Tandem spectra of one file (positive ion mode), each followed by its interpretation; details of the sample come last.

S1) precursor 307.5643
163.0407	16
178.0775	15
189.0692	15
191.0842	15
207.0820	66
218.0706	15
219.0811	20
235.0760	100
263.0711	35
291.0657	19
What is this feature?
No confident match or formula. It comes off at 3.6 min.

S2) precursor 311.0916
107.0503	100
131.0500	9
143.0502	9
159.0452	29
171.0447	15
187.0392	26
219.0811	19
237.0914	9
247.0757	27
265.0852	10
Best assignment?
C18H15O5+; most likely C18H14O5 as [M+H]+. No structure assigned. Estimated probability 0.80. It comes off at 3.8 min.
Assigned peaks: 265.0852 = C17H13O3+ (loss of CH2O2); 247.0757 = C17H11O2+ (loss of CH2O2 + H2O); 237.0914 = C16H13O2+ (loss of C2H2O3); 219.0811 = C16H11O+ (loss of C2H4O4); 187.0392 = C11H7O3+; 171.0447 = C11H7O2+; 159.0452 = C10H7O2+; 143.0502 = C10H7O+; 131.0500 = C9H7O+; 107.0503 = C7H7O+

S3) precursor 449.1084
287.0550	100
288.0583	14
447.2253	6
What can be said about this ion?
Ion formula C21H21O11+; adduct and structure open. Likely class: Flavonoids. Estimated probability 1.00. It comes off at 3.8 min.
Assigned peaks: 287.0550 = C15H11O6+

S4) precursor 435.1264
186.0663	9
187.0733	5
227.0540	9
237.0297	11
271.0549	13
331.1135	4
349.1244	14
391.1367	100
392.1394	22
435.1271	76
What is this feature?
C19H24NaO10+; most likely C19H24O10 as [M+Na]+. No structure assigned. Estimated probability 0.97. It comes off at 4.1 min.
Ranked candidates for C19H24O10 [M+Na]+: C=CCc1ccc(OC2OC(COC(=O)CC(=O)O)C(O)C(O)C2O)c(OC)c1, p=0.34; not listed, p=0.66
Assigned peaks: 435.1271 = C19H24NaO10+ (precursor); 391.1367 = C18H24NaO8+ (loss of CO2); 349.1244 = C16H22NaO7+ (loss of C3H2O3); 331.1135 = C16H20NaO6+; 187.0733 = C10H12NaO2+

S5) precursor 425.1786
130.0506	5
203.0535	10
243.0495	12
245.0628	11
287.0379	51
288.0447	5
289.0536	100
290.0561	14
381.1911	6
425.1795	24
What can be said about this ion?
C19H30NaO9+; most likely C19H30O9 as [M+Na]+. No structure assigned. Estimated probability 0.97. It comes off at 4.5 min.
Ranked candidates for C19H30O9 [M+Na]+: C=CC(C)(CCC=C(C)C)OC1OC(COC(=O)CC(=O)O)C(O)C(O)C1O, p=0.49; CC(C)=CCCC(C)=CCOC1OC(COC(=O)CC(=O)O)C(O)C(O)C1O, p=0.18; not listed, p=0.33
Assigned peaks: 425.1795 = C19H30NaO9+ (precursor); 381.1911 = C18H30NaO7+ (loss of CO2); 289.0536 = C9H14NaO9+; 287.0379 = C9H12NaO9+; 245.0628 = C8H14NaO7+; 243.0495 = C10H11O7+; 203.0535 = C6H12NaO6+

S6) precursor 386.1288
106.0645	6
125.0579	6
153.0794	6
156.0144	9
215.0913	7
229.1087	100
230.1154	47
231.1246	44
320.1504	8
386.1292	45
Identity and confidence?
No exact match. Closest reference: Sulfapyrazole, Cc1cc(NS(=O)(=O)c2ccc(N)cc2)n(-c2ccccc2)n1 ([M+H]+ 329.1067), shifted by +57.0215 (+C2H3NO). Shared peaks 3, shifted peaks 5. So [M+H]+ of C18H19N5O3S. The link is tentative. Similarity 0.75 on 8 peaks. It comes off at 5.4 min.
Assigned peaks: 386.1292 = C18H20N5O3S+ (precursor); 231.1246 = C12H15N4O+; 230.1154 = C12H14N4O+•; 229.1087 = C12H13N4O+; 106.0645 = C7H8N+

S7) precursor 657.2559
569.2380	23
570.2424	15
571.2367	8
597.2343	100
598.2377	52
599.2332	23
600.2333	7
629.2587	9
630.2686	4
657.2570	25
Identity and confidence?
Unassigned. It comes off at 7.4 min.

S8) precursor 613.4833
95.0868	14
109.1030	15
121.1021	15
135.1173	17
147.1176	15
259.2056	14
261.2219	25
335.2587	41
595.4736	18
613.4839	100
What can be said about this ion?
C39H65O5+; most likely C39H64O5 as [M+H]+. No structure assigned. Likely class: Glycerolipids. Estimated probability 0.95. It comes off at 9.2 min.
Assigned peaks: 613.4839 = C39H65O5+ (precursor); 595.4736 = C39H63O4+ (loss of H2O); 335.2587 = C21H35O3+; 261.2219 = C18H29O+; 259.2056 = C18H27O+; 147.1176 = C11H15+; 135.1173 = C10H15+; 121.1021 = C9H13+

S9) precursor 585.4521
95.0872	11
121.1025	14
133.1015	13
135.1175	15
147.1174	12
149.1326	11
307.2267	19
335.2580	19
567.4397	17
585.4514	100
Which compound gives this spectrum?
Ion formula C37H61O5+; adduct and structure open. Likely class: Glycerolipids. Estimated probability 1.00. It comes off at 9.4 min.
Assigned peaks: 585.4514 = C37H61O5+ (precursor); 567.4397 = C37H59O4+ (loss of H2O); 335.2580 = C21H35O3+; 307.2267 = C19H31O3+; 149.1326 = C11H17+; 147.1174 = C11H15+; 135.1175 = C10H15+; 133.1015 = C10H13+

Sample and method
Source given for the study: food metagenome
MS platform: maXis
Preparation in this study: Foods extracted in ethanol; C18 reversed-phase UHPLC on a Bruker maXis Impact, positive polarity LC-MS/MS.
Sample: material: food; dose: 25x dilution; extract: ethanol; method: C18 RP-UHPLC, positive mode, maXis Impact
Title: FOOD Project - Plate 1
Tags: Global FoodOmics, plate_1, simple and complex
